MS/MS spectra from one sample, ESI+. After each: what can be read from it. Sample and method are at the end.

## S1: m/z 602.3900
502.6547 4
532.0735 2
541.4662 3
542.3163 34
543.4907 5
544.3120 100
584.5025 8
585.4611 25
No annotation. Elutes at 403 s.

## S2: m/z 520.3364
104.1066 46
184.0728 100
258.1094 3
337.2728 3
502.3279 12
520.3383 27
LPC 18:2, C26H50NO7P, [M+H]+; lysophosphatidylcholine by its class-specific fragments. The chain is known only by its carbons and double bonds. Elutes at 407 s.
Assigned peaks: 520.3383: C26H51NO7P+ precursor; 502.3279: C26H49NO6P+; 184.0728: C5H15NO4P+; 104.1066: C5H14NO+

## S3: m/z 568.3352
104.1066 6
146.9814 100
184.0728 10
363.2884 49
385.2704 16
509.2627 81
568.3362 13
Lipid LPC 20:3 (C28H52NO7P, [M+Na]+); chains and positions are not fixed. Estimated probability 0.94. Elutes at 420 s.
Assigned peaks: 568.3362: C28H52NNaO7P+ precursor; 509.2627: C25H43NaO7P+; 363.2884: C23H39O3+; 146.9814: C2H5NaO4P+; 104.1066: C5H14NO+

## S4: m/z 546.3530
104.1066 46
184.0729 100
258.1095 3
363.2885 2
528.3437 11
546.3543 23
LPC 20:3, C28H52NO7P, [M+H]+; lysophosphatidylcholine by its class-specific fragments. The chain is known only by its carbons and double bonds. Elutes at 429 s.
Assigned peaks: 546.3543: C28H53NO7P+ precursor; 528.3437: C28H51NO6P+; 184.0729: C5H15NO4P+; 104.1066: C5H14NO+

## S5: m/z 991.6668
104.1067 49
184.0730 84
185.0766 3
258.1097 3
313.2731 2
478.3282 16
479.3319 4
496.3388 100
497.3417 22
Composition C48H101N2O14P2+; not identified further. Class: Glycerophospholipids. Estimated probability 0.98. Elutes at 446 s.
Assigned peaks: 184.0730: C5H15NO4P+; 104.1067: C5H14NO+

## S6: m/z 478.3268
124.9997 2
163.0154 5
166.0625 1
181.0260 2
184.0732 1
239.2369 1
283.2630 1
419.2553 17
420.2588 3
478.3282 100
Composition C24H49NO6P+; not identified further. Class: Glycerophospholipids. Estimated probability 0.99. Elutes at 447 s.
Assigned peaks: 478.3282: C24H49NO6P+ precursor; 419.2553: C21H40O6P+; 184.0732: C5H15NO4P+; 181.0260: C5H10O5P+; 163.0154: C5H8O4P+; 124.9997: C2H6O4P+

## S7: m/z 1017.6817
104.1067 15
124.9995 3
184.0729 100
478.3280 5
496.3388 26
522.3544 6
Unknown. Elutes at 447 s.

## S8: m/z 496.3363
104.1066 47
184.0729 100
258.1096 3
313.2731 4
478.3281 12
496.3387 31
LPC 16:0, C24H50NO7P, [M+H]+; lysophosphatidylcholine by its class-specific fragments. Possibly an in-source product of S7. Elutes at 448 s.
Assigned peaks: 496.3387: C24H51NO7P+ precursor; 478.3281: C24H49NO6P+; 313.2731: C19H37O3+; 184.0729: C5H15NO4P+; 104.1066: C5H14NO+

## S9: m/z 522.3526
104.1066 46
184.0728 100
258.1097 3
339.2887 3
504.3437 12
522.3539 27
Fragments are those of a lysophosphatidylcholine. Mass fits LPC 18:1, C26H52NO7P, as [M+H]+. Double-bond position and branching are not determined. Elutes at 467 s.
Assigned peaks: 522.3539: C26H53NO7P+ precursor; 504.3437: C26H51NO6P+; 184.0728: C5H15NO4P+; 104.1066: C5H14NO+

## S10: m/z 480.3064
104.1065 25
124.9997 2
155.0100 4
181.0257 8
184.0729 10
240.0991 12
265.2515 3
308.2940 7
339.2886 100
Composition C23H47NO7P+; not identified further. Class: Glycerophospholipids. Estimated probability 1.00. Elutes at 478 s.
Assigned peaks: 339.2886: C21H39O3+; 308.2940: C20H38NO+; 240.0991: C8H19NO5P+; 184.0729: C5H15NO4P+; 181.0257: C5H10O5P+; 155.0100: C3H8O5P+; 104.1065: C5H14NO+

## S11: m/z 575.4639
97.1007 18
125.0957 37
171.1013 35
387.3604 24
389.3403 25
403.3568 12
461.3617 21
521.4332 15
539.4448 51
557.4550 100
Composition C36H63O5+; not identified further. Estimated probability 0.96. Elutes at 513 s.
Assigned peaks: 557.4550: C36H61O4+; 539.4448: C36H59O3+; 521.4332: C36H57O2+; 461.3617: C29H49O4+; 403.3568: C27H47O2+; 389.3403: C26H45O2+; 387.3604: C27H47O+; 171.1013: C9H15O3+; 125.0957: C8H13O+; 97.1007: C7H13+

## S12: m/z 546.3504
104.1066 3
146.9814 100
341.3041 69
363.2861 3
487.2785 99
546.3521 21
Level 3: C26H54NO7P | [M+Na]+ | LPC 18:0 or isomer. Branching and the place of the chain on the backbone are not determined. Class: lysophosphatidylcholine. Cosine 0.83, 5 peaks. Elutes at 517 s.
Assigned peaks: 546.3521: C26H54NNaO7P+ precursor; 487.2785: C23H45NaO7P+; 341.3041: C21H41O3+; 146.9814: C2H5NaO4P+; 104.1066: C5H14NO+

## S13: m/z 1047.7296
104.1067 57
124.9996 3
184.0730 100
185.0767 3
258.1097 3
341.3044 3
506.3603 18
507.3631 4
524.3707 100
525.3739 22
Composition C52H109N2O14P2+; not identified further. Class: Glycerophospholipids. Estimated probability 0.99. Elutes at 539 s.
Assigned peaks: 184.0730: C5H15NO4P+; 104.1067: C5H14NO+

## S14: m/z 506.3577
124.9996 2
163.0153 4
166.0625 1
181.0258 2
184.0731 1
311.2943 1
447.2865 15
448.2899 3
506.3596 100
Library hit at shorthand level: LPC O-18:2 | C26H52NO6P | [M+H]+. The chain is known only by its carbons and double bonds. Compound class: ether lysophosphatidylcholine. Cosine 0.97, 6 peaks. Co-elutes with S13, which gives this ion as a fragment: possibly formed in the source. Elutes at 541 s.
Assigned peaks: 506.3596: C26H53NO6P+ precursor; 447.2865: C23H44O6P+; 184.0731: C5H15NO4P+; 181.0258: C5H10O5P+; 163.0153: C5H8O4P+; 124.9996: C2H6O4P+

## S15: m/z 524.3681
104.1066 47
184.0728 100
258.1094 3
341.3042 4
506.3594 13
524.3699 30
[M+H]+ of LPC 18:0, C26H54NO7P (rule-based lipid annotation). Elutes at 544 s.
Assigned peaks: 524.3699: C26H55NO7P+ precursor; 506.3594: C26H53NO6P+; 184.0728: C5H15NO4P+; 104.1066: C5H14NO+

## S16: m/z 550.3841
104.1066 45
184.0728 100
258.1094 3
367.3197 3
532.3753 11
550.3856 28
Fragments are those of a lysophosphatidylcholine. Mass fits LPC 20:1, C28H56NO7P, as [M+H]+. Elutes at 551 s.
Assigned peaks: 550.3856: C28H57NO7P+ precursor; 532.3753: C28H55NO6P+; 184.0728: C5H15NO4P+; 104.1066: C5H14NO+

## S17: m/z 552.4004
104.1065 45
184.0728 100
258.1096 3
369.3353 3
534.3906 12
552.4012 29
LPC 20:0, C28H58NO7P, [M+H]+; lysophosphatidylcholine by its class-specific fragments. Elutes at 656 s.
Assigned peaks: 552.4012: C28H59NO7P+ precursor; 534.3906: C28H57NO6P+; 184.0728: C5H15NO4P+; 104.1065: C5H14NO+

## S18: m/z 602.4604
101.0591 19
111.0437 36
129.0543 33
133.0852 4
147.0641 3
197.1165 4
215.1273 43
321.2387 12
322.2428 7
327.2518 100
Likely formula C33H60O8 ([M+NH4]+, ion C33H64NO8+). Estimated probability 0.92. Elutes at 703 s.
Assigned peaks: 327.2518: C19H35O4+; 215.1273: C11H19O4+; 197.1165: C11H17O3+; 129.0543: C6H9O3+; 111.0437: C6H7O2+; 101.0591: C5H9O2+
Possible structures for C33H60O8 [M+NH4]+ (probability): CCCCC(CC)COC(=O)CCCCC(=O)OCC(C)(C)COC(=O)CCCCC(=O)OCC(CC)CCCC (in silico), p=11%; none of these, p=89%

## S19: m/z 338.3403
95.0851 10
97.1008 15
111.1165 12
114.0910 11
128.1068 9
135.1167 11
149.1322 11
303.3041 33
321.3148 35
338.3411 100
[M+H]+ of FA 22:1 amide, C22H43NO; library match, given at the level the spectrum supports. Class: fatty acid amide. Elutes at 817 s.
Assigned peaks: 338.3411: C22H44NO+ precursor; 321.3148: C22H41O+; 303.3041: C22H39+; 149.1322: C11H17+; 135.1167: C10H15+; 128.1068: C7H14NO+; 114.0910: C6H12NO+; 111.1165: C8H15+; 97.1008: C7H13+

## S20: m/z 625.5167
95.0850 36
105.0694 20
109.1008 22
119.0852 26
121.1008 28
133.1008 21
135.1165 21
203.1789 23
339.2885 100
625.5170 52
Likely formula C41H70O5 ([M+H-H2O]+, ion C41H69O4+). Class: Glycerolipids. Estimated probability 0.98. Elutes at 900 s.
Assigned peaks: 625.5170: C41H69O4+ precursor; 339.2885: C21H39O3+; 203.1789: C15H23+; 135.1165: C10H15+; 133.1008: C10H13+; 121.1008: C9H13+; 119.0852: C9H11+; 109.1008: C8H13+; 105.0694: C8H9+; 95.0850: C7H11+

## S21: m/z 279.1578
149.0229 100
Likely formula C16H22O4 ([M+H]+, ion C16H23O4+). Class: Benzene and substituted derivatives. Estimated probability 0.96. Elutes at 929 s.
Assigned peaks: 149.0229: C8H5O3+
Possible structures for C16H22O4 [M+H]+ (probability): Dibutyl phthalate, CCCCOC(=O)c1ccccc1C(=O)OCCCC, p=30%; Diisobutyl phthalate, CC(C)COC(=O)c1ccccc1C(=O)OCC(C)C, p=7%; Octyl hydrogen phthalate, CCCCCCCCOC(=O)c1ccccc1C(=O)O, p=5%; none of these, p=58%

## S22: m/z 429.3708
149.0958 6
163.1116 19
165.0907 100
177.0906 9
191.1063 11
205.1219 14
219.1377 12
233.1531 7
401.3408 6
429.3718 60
Composition C29H49O2+; not identified further. Class: Prenol lipids. Estimated probability 0.98. Elutes at 935 s.
Assigned peaks: 429.3718: C29H49O2+ precursor; 401.3408: C27H45O2+; 233.1531: C15H21O2+; 219.1377: C14H19O2+; 205.1219: C13H17O2+; 191.1063: C12H15O2+; 177.0906: C11H13O2+; 165.0907: C10H13O2+; 163.1116: C11H15O+; 149.0958: C10H13O+

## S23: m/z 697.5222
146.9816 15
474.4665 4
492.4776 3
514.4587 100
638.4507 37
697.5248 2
Lipid SM 32:1;O2 (C37H75N2O6P, [M+Na]+); chains and positions are not fixed. Estimated probability 0.97. Elutes at 938 s.
Assigned peaks: 697.5248: C37H75N2NaO6P+ precursor; 638.4507: C34H66NNaO6P+; 146.9816: C2H5NaO4P+

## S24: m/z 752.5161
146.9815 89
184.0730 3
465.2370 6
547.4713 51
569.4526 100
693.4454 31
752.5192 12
Likely formula C40H76NO8P ([M+Na]+, ion C40H76NNaO8P+). Class: Glycerophospholipids. Estimated probability 0.99. Elutes at 990 s.
Assigned peaks: 752.5192: C40H76NNaO8P+ precursor; 693.4454: C37H67NaO8P+; 547.4713: C35H63O4+; 465.2370: C23H39NaO6P+; 146.9815: C2H5NaO4P+

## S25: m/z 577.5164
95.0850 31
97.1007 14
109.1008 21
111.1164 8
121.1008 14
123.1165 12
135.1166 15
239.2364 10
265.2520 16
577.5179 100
Composition C37H69O4+; not identified further. Class: Glycerolipids. Estimated probability 1.00. Elutes at 994 s.
Assigned peaks: 577.5179: C37H69O4+ precursor; 265.2520: C18H33O+; 239.2364: C16H31O+; 135.1166: C10H15+; 123.1165: C9H15+; 121.1008: C9H13+; 111.1164: C8H15+; 109.1008: C8H13+; 97.1007: C7H13+; 95.0850: C7H11+

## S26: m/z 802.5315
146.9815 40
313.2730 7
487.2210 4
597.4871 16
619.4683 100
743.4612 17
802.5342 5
Likely formula C44H78NO8P ([M+Na]+, ion C44H78NNaO8P+). Class: Glycerophospholipids. Estimated probability 0.99. Elutes at 1025 s.
Assigned peaks: 802.5342: C44H78NNaO8P+ precursor; 743.4612: C41H69NaO8P+; 597.4871: C39H65O4+; 487.2210: C25H37NaO6P+; 313.2730: C19H37O3+; 146.9815: C2H5NaO4P+

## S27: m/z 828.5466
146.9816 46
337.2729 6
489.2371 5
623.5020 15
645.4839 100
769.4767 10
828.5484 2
Likely formula C46H80NO8P ([M+Na]+, ion C46H80NNaO8P+). Class: Glycerophospholipids. Estimated probability 0.99. Elutes at 1028 s.
Assigned peaks: 828.5484: C46H80NNaO8P+ precursor; 769.4767: C43H71NaO8P+; 337.2729: C21H37O3+; 146.9816: C2H5NaO4P+

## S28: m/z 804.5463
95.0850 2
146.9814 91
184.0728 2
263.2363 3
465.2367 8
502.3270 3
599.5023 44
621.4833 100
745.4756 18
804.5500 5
Likely formula C44H80NO8P ([M+Na]+, ion C44H80NNaO8P+). Class: Glycerophospholipids. Estimated probability 0.94. Elutes at 1042 s.
Assigned peaks: 804.5500: C44H80NNaO8P+ precursor; 745.4756: C41H71NaO8P+; 599.5023: C39H67O4+; 146.9814: C2H5NaO4P+

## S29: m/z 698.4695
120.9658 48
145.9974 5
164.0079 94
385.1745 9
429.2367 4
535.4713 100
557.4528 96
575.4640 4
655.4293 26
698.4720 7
Likely formula C36H70NO8P ([M+Na]+, ion C36H70NNaO8P+). Class: Glycerophospholipids. Estimated probability 0.99. Elutes at 1065 s.
Assigned peaks: 698.4720: C36H70NNaO8P+ precursor; 655.4293: C34H65NaO8P+; 575.4640: C34H64NaO5+; 557.4528: C34H62NaO4+; 535.4713: C34H63O4+; 385.1745: C17H31NaO6P+; 164.0079: C2H8NNaO4P+; 145.9974: C2H6NNaO3P+

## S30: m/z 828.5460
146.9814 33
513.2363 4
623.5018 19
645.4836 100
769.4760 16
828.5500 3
Likely formula C46H80NO8P ([M+Na]+, ion C46H80NNaO8P+). Class: Glycerophospholipids. Estimated probability 0.98. Elutes at 1074 s.
Assigned peaks: 828.5500: C46H80NNaO8P+ precursor; 769.4760: C43H71NaO8P+; 146.9814: C2H5NaO4P+

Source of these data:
Organism or sample type: Homo sapiens
Acquired on: LTQ Velos ETD
Clinical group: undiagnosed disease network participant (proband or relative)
Material: blood plasma
Method: LC-MS/MS lipidomics, positive mode
Project: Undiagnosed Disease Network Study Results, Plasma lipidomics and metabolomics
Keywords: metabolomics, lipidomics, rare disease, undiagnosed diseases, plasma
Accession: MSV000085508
